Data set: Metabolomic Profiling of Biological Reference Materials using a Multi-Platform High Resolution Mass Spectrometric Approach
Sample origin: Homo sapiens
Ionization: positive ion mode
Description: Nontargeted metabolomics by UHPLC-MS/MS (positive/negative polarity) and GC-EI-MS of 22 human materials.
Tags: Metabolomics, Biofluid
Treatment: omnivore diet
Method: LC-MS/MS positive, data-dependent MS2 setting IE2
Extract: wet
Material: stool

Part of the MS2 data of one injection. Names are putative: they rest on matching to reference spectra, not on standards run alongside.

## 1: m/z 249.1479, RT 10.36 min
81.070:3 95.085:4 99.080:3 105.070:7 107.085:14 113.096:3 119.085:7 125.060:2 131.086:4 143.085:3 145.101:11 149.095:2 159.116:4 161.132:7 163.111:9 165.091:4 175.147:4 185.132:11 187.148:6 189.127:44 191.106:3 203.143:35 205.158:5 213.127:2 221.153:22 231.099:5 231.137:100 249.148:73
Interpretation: Composition C15H21O3+; not identified further. Likely class: Prenol lipids. (p = 1.00).
Peak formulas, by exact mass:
  249.148: C15H21O3+ precursor
  231.137: C15H19O2+
  221.153: C14H21O2+
  205.158: C14H21O+
  203.143: C14H19O+
  189.127: C13H17O+
  187.148: C14H19+
  185.132: C14H17+
  163.111: C11H15O+
  161.132: C12H17+
  145.101: C11H13+
  119.085: C9H11+
  107.085: C8H11+
  105.070: C8H9+
  95.085: C7H11+

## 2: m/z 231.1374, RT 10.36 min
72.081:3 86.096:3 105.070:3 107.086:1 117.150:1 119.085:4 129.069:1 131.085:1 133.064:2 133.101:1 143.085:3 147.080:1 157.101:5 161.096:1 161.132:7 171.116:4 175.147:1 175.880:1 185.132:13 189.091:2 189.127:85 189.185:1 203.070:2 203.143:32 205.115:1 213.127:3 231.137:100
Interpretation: Composition C15H19O2+; not identified further. (p = 1.00) May be an in-source fragment of 1.
Peak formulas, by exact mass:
  231.137: C15H19O2+ precursor
  203.143: C14H19O+
  189.127: C13H17O+
  185.132: C14H17+
  171.116: C13H15+
  161.132: C12H17+
  157.101: C12H13+
  119.085: C9H11+

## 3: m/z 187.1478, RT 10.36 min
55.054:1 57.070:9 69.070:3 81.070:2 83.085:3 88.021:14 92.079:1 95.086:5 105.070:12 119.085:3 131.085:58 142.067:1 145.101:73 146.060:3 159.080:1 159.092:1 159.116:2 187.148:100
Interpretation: Composition C14H19+; not identified further. (p = 1.00).
Peak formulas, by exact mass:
  187.148: C14H19+ precursor
  145.101: C11H13+
  131.085: C10H11+
  119.085: C9H11+
  105.070: C8H9+
  95.086: C7H11+
  57.070: C4H9+

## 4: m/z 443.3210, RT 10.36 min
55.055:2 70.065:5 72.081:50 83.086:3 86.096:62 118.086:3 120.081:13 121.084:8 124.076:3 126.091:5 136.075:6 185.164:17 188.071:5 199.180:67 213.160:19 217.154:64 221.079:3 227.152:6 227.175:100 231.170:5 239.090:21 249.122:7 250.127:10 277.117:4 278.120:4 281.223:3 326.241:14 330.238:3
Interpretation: C22H43N4O5+; most likely C22H42N4O5 as [M+H]+. No structure assigned. Likely class: Polypeptides. (p = 0.94).
Peak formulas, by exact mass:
  239.090: C12H15O5+
  231.170: C11H23N2O3+
  227.175: C12H23N2O2+
  217.154: C10H21N2O3+
  213.160: C11H21N2O2+
  199.180: C11H23N2O+
  188.071: C11H10NO2+
  185.164: C10H21N2O+
  136.075: C8H10NO+
  126.091: C7H12NO+
  120.081: C8H10N+
  86.096: C5H12N+
  72.081: C4H10N+
  70.065: C4H8N+

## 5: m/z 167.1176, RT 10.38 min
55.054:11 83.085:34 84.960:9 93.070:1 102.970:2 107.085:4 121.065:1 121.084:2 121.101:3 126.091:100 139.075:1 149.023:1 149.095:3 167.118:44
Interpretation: Composition C9H15N2O+; not identified further. (p = 1.00).
Peak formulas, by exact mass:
  167.118: C9H15N2O+ precursor
  126.091: C7H12NO+
  83.085: C6H11+
  55.054: C4H7+

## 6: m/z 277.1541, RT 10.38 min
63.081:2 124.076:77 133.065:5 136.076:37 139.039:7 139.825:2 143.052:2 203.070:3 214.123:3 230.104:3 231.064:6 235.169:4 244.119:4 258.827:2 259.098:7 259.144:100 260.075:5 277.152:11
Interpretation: C15H21N2O3+; most likely C15H20N2O3 as [M+H]+. No structure assigned. (p = 0.71).
Peak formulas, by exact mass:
  277.152: C15H21N2O3+ precursor
  259.144: C15H19N2O2+
  139.039: C7H7O3+
  136.076: C8H10NO+
  133.065: C9H9O+
  124.076: C7H10NO+

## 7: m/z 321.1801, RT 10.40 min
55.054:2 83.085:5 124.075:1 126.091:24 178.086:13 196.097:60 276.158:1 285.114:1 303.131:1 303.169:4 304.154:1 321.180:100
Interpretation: Ion formula probably C17H25N2O4+. (p = 0.81).
Peak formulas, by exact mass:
  321.180: C17H25N2O4+ precursor
  303.169: C17H23N2O3+
  196.097: C10H14NO3+
  178.086: C10H12NO2+
  126.091: C7H12NO+
  83.085: C6H11+

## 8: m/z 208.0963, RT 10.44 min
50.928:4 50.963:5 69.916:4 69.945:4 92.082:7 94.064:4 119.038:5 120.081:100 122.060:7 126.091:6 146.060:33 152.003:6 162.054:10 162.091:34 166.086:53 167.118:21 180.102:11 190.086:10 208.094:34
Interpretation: Composition C11H14NO3+; not identified further. (p = 1.00).
Peak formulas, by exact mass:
  190.086: C11H12NO2+
  180.102: C10H14NO2+
  166.086: C9H12NO2+
  162.091: C10H12NO+
  162.054: C9H8NO2+
  146.060: C9H8NO+
  126.091: C7H12NO+
  122.060: C7H8NO+
  120.081: C8H10N+
  94.064: C6H8N+

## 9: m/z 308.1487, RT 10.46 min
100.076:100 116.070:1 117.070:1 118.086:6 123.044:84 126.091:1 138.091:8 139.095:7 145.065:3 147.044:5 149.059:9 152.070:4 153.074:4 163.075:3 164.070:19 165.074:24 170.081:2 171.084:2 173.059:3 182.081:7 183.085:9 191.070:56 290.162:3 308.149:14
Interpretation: Composition C16H22NO5+; not identified further. (p = 0.98).
Peak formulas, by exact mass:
  308.149: C16H22NO5+ precursor
  191.070: C11H11O3+
  182.081: C9H12NO3+
  164.070: C9H10NO2+
  152.070: C8H10NO2+
  149.059: C9H9O2+
  147.044: C9H7O2+
  138.091: C8H12NO+
  123.044: C7H7O2+
  118.086: C5H12NO2+
  100.076: C5H10NO+

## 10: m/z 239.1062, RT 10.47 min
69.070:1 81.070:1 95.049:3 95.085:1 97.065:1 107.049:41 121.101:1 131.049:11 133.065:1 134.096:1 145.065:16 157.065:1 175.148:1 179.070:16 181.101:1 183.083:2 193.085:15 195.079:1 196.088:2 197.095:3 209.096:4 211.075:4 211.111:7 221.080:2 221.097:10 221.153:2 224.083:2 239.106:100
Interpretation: Composition C16H15O2+; not identified further. (p = 1.00).
Peak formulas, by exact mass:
  239.106: C16H15O2+ precursor
  211.111: C15H15O+
  211.075: C14H11O2+
  209.096: C15H13O+
  197.095: C14H13O+
  145.065: C10H9O+
  131.049: C9H7O+
  107.049: C7H7O+
  95.049: C6H7O+

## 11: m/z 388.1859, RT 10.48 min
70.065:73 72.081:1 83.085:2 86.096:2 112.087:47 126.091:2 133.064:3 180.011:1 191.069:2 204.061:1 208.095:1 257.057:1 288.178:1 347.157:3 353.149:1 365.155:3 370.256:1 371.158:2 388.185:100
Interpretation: Best formula C20H25N3O5 as [M+H]+; not identified further.
Peak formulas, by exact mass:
  388.185: C20H26N3O5+ precursor
  112.087: C5H10N3+
  70.065: C4H8N+

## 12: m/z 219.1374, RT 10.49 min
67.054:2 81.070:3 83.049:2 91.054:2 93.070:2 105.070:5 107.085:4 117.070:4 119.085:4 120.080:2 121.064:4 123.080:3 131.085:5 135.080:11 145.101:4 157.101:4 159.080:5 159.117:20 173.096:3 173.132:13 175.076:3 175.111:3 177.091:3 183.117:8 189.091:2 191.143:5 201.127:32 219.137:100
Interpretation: Composition C14H19O2+; not identified further. (p = 1.00).
Peak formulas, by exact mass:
  219.137: C14H19O2+ precursor
  201.127: C14H17O+
  191.143: C13H19O+
  189.091: C12H13O2+
  183.117: C14H15+
  177.091: C11H13O2+
  175.111: C12H15O+
  175.076: C11H11O2+
  173.132: C13H17+
  173.096: C12H13O+
  159.117: C12H15+
  159.080: C11H11O+
  157.101: C12H13+
  145.101: C11H13+
  135.080: C9H11O+
  131.085: C10H11+
  123.080: C8H11O+
  121.064: C8H9O+
  119.085: C9H11+
  117.070: C9H9+
  107.085: C8H11+
  105.070: C8H9+
  93.070: C7H9+
  91.054: C7H7+
  83.049: C5H7O+
  81.070: C6H9+
  67.054: C5H7+

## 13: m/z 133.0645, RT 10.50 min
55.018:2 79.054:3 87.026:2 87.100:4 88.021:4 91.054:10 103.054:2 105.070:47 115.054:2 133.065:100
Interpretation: Composition C9H9O+; not identified further. (p = 1.00).
Peak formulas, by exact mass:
  133.065: C9H9O+ precursor
  105.070: C8H9+
  91.054: C7H7+
  79.054: C6H7+
  55.018: C3H3O+

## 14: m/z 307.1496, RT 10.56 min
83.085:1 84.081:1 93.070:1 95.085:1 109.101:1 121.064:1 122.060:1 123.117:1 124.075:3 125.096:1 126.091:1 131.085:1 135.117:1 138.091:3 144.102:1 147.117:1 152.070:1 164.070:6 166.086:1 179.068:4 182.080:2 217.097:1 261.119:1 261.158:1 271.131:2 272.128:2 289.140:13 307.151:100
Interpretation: Ion C12H23N2O7+; neutral C12H22N2O7, RDBE 3; structure open.
Peak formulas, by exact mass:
  307.151: C12H23N2O7+ precursor
  289.140: C12H21N2O6+
  217.097: C12H13N2O2+
  182.080: C9H12NO3+
  166.086: C9H12NO2+
  164.070: C9H10NO2+
  152.070: C8H10NO2+
  147.117: C11H15+
  144.102: C7H14NO2+
  138.091: C8H12NO+
  135.117: C10H15+
  131.085: C10H11+
  126.091: C7H12NO+
  125.096: C8H13O+
  124.075: C7H10NO+
  123.117: C9H15+
  122.060: C7H8NO+
  121.064: C8H9O+
  109.101: C8H13+
  95.085: C7H11+
  93.070: C7H9+
  84.081: C5H10N+
  83.085: C6H11+

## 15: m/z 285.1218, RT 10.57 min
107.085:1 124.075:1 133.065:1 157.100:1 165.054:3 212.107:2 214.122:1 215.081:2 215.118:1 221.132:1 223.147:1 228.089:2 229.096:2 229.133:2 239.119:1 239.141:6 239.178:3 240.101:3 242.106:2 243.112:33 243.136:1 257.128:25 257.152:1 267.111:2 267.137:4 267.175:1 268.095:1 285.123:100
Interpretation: Composition C16H17N2O3+; not identified further. (p = 0.99).
Structure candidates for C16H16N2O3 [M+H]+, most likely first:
  CCCc1cc(=O)[nH]c2c1C(=O)C1=C(NC=CC1C)C2=O 0.06
  CCC1=C(C)C(=O)n2c1cc1c(C)c(C=O)c(C)n1c2=O 0.04
  other 0.90
Peak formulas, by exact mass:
  285.123: C16H17N2O3+ precursor
  267.111: C16H15N2O2+
  257.128: C15H17N2O2+
  243.112: C14H15N2O2+
  240.101: C15H14NO2+
  229.133: C14H17N2O+
  229.096: C13H13N2O2+
  215.081: C12H11N2O2+
  214.122: C14H16NO+
  212.107: C14H14NO+
  165.054: C9H9O3+

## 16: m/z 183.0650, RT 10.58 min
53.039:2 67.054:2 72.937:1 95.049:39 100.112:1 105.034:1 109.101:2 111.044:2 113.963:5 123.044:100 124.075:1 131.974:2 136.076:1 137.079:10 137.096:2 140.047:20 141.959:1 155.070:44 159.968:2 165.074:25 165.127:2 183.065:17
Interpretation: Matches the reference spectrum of Syringaldehyde. Formula C9H10O4, ion [M+H]+, structure COc1cc(C=O)cc(OC)c1O. (Phenols).
Peak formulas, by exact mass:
  183.065: C9H11O4+ precursor
  155.070: C8H11O3+
  140.047: C7H8O3+•
  123.044: C7H7O2+
  95.049: C6H7O+
  67.054: C5H7+
  53.039: C4H5+

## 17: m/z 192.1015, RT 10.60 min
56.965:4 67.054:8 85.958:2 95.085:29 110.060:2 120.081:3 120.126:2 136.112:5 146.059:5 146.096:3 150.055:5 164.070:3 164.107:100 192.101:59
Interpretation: Composition C11H14NO2+; not identified further. (p = 0.98).
Peak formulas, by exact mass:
  192.101: C11H14NO2+ precursor
  164.107: C10H14NO+
  150.055: C8H8NO2+
  146.059: C9H8NO+
  136.112: C9H14N+
  95.085: C7H11+
  67.054: C5H7+

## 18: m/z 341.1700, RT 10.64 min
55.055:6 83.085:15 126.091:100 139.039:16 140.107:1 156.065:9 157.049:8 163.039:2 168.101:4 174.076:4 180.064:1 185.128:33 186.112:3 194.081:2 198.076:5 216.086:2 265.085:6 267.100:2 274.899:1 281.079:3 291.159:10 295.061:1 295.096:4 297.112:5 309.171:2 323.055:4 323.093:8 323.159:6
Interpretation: Ion formula probably C16H25N2O6+. (p = 0.81).
Peak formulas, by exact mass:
  323.159: C16H23N2O5+
  198.076: C9H12NO4+
  185.128: C9H17N2O2+
  157.049: C7H9O4+
  156.065: C7H10NO3+
  139.039: C7H7O3+
  126.091: C7H12NO+
  83.085: C6H11+
  55.055: C4H7+

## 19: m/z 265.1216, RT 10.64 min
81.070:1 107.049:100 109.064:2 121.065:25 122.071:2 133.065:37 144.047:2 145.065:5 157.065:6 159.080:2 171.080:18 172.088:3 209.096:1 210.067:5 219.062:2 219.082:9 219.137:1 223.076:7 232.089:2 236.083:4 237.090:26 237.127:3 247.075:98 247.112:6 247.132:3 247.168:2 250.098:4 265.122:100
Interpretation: Composition C18H17O2+; not identified further. (p = 1.00).
Peak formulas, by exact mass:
  265.122: C18H17O2+ precursor
  247.112: C18H15O+
  237.090: C16H13O2+
  223.076: C15H11O2+
  171.080: C12H11O+
  157.065: C11H9O+
  145.065: C10H9O+
  133.065: C9H9O+
  121.065: C8H9O+
  107.049: C7H7O+

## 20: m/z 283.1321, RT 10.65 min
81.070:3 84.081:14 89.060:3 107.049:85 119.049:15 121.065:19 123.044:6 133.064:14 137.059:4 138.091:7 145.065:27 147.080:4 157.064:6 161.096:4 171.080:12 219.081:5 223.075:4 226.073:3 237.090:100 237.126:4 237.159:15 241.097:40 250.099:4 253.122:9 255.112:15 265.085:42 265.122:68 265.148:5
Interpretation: Precursor ion composition C18H19O3+; no structure assigned.
Peak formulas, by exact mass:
  265.122: C18H17O2+
  253.122: C17H17O2+
  237.090: C16H13O2+
  219.081: C16H11O+
  171.080: C12H11O+
  157.064: C11H9O+
  147.080: C10H11O+
  145.065: C10H9O+
  137.059: C8H9O2+
  133.064: C9H9O+
  123.044: C7H7O2+
  121.065: C8H9O+
  119.049: C8H7O+
  107.049: C7H7O+

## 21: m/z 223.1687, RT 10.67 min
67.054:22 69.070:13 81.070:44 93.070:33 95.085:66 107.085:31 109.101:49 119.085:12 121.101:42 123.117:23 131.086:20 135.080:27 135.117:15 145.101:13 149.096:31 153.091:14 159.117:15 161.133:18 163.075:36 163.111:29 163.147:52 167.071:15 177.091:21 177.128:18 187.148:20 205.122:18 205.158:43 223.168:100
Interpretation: Composition C14H23O2+; not identified further. (p = 1.00).
Peak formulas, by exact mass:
  223.168: C14H23O2+ precursor
  205.158: C14H21O+
  187.148: C14H19+
  177.128: C12H17O+
  163.147: C12H19+
  163.111: C11H15O+
  161.133: C12H17+
  159.117: C12H15+
  153.091: C9H13O2+
  149.096: C10H13O+
  145.101: C11H13+
  135.117: C10H15+
  135.080: C9H11O+
  123.117: C9H15+
  121.101: C9H13+
  119.085: C9H11+
  109.101: C8H13+
  107.085: C8H11+
  95.085: C7H11+
  93.070: C7H9+
  81.070: C6H9+
  69.070: C5H9+
  67.054: C5H7+

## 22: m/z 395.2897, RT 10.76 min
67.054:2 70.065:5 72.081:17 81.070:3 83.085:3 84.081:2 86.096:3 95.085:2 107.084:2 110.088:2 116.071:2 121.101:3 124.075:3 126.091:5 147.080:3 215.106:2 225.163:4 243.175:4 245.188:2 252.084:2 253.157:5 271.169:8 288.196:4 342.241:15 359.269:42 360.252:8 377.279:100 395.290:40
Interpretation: C22H39N2O4+; most likely C22H38N2O4 as [M+H]+. No structure assigned. (p = 0.91).
Peak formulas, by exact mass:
  395.290: C22H39N2O4+ precursor
  377.279: C22H37N2O3+
  360.252: C22H34NO3+
  359.269: C22H35N2O2+
  126.091: C7H12NO+
  72.081: C4H10N+
  70.065: C4H8N+
